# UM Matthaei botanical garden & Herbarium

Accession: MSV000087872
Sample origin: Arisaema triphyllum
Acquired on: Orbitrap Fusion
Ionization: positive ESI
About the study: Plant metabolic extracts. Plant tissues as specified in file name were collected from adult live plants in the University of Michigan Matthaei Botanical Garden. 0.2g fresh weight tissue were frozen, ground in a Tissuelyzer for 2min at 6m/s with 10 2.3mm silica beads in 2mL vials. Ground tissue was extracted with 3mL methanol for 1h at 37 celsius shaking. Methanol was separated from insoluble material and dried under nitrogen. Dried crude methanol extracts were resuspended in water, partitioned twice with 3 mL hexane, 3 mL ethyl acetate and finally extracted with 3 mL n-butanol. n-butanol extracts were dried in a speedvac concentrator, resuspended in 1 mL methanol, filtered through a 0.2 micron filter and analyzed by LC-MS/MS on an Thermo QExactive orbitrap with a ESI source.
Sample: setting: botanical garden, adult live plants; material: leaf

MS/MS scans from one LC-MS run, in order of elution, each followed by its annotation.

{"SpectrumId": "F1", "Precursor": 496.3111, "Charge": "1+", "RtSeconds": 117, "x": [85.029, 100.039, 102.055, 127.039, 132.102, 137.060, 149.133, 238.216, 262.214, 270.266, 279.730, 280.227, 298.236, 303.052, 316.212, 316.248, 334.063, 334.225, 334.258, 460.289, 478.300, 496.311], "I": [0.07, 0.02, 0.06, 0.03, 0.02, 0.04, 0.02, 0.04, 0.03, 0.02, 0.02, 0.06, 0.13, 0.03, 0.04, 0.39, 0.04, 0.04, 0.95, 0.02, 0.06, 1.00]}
C23H46NO10+; most likely C23H45NO10 as [M+H]+. No structure assigned.
Peaks: 85.029 C4H5O2+; 102.055 C4H8NO2+; 137.060 C8H9O2+; 238.216 C15H28NO+; 316.212 C16H30NO5+ (loss of C7H16O5); 316.248 C17H34NO4+ (loss of C6H12O6); 334.258 C17H36NO5+ (loss of C6H10O5); 478.300 C23H44NO9+ (loss of H2O); 496.311 C23H46NO10+ precursor

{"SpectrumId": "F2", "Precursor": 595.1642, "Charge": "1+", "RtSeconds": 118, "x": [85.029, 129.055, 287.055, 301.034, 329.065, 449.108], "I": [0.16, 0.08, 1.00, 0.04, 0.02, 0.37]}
Composition C27H31O15+; not identified further.
Peaks: 85.029 C4H5O2+; 129.055 C6H9O3+; 287.055 C15H11O6+; 301.034 C15H9O7+; 449.108 C21H21O11+ (loss of C6H10O4)

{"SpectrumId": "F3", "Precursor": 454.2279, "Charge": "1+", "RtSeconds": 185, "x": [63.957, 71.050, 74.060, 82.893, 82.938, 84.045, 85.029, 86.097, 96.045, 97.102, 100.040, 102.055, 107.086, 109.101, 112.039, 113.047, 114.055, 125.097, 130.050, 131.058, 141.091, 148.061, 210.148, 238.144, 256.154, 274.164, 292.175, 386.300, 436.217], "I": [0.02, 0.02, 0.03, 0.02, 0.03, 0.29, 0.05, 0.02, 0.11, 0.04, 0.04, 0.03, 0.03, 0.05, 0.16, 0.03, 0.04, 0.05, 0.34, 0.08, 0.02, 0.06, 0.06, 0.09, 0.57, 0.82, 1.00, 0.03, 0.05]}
Composition C19H36NO11+; not identified further.
Peaks: 84.045 C4H6NO+; 85.029 C4H5O2+; 96.045 C5H6NO+; 97.102 C7H13+; 109.101 C8H13+; 112.039 C5H6NO2+; 114.055 C5H8NO2+; 125.097 C8H13O+; 130.050 C5H8NO3+; 148.061 C5H10NO4+; 238.144 C13H20NO3+; 256.154 C13H22NO4+ (loss of C6H14O7); 274.164 C13H24NO5+ (loss of C6H12O6); 292.175 C13H26NO6+ (loss of C6H10O5); 436.217 C19H34NO10+ (loss of H2O)

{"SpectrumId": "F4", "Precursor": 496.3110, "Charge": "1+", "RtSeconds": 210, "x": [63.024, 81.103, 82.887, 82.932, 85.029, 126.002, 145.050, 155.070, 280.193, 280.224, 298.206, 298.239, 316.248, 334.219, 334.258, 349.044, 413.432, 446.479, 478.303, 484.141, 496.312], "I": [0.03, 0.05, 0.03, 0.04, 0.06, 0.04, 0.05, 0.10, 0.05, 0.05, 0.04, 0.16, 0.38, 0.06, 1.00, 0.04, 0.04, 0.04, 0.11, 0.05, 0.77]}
C23H46NO10+; most likely C23H45NO10 as [M+H]+. No structure assigned.
Peaks: 85.029 C4H5O2+; 145.050 C6H9O4+; 155.070 C8H11O3+; 298.239 C17H32NO3+ (loss of C6H14O7); 316.248 C17H34NO4+ (loss of C6H12O6); 334.258 C17H36NO5+ (loss of C6H10O5); 478.303 C23H44NO9+ (loss of H2O); 496.312 C23H46NO10+ precursor

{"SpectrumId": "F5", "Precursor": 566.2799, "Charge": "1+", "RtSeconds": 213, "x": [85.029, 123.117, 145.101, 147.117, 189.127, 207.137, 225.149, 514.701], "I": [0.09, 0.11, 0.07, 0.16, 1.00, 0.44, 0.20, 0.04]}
Level 4: C25H40O13 | [M+NH4]+.
Peaks: 85.029 C4H5O2+; 123.117 C9H15+; 145.101 C11H13+; 147.117 C11H15+; 189.127 C13H17O+; 207.137 C13H19O2+; 225.149 C13H21O3+
